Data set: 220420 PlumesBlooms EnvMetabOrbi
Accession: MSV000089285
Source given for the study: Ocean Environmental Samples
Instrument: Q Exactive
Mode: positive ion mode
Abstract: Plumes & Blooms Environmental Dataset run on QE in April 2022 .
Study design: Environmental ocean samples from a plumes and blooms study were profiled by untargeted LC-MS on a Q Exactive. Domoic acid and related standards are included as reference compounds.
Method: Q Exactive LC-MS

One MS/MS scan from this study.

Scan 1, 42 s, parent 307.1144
86.0602 / 163 (C4H8NO+), 88.0396 / 115 (C3H6NO2+), 102.0552 / 184 (C4H8NO2+), 114.0551 / 175 (C5H8NO2+ loss of C6H11NO6), 128.0708 / 120 (C6H10NO2+ loss of C5H9NO6), 132.0658 / 581 (C5H10NO3+ loss of C6H9NO5),
146.0813 / 336 (C6H12NO3+ loss of C5H7NO5), 160.0607 / 999 (C6H10NO4+ loss of C5H9NO4), 164.9207 / 212, 174.0764 / 971 (C7H12NO4+ loss of C4H7NO4), 244.0973 / 61, 245.1286 / 111,
247.1080 / 68, 261.1272 / 118, 263.1395 / 145, 271.1075 / 79, 275.1030 / 117, 275.1399 / 125,
289.0827 / 113, 289.1192 / 471, 289.1560 / 331, 290.1052 / 67
Call: C11H19N2O8+; most likely C11H18N2O8 as [M+H]+. No structure assigned. Class: Carboxylic acids and derivatives. Confidence 0.98.
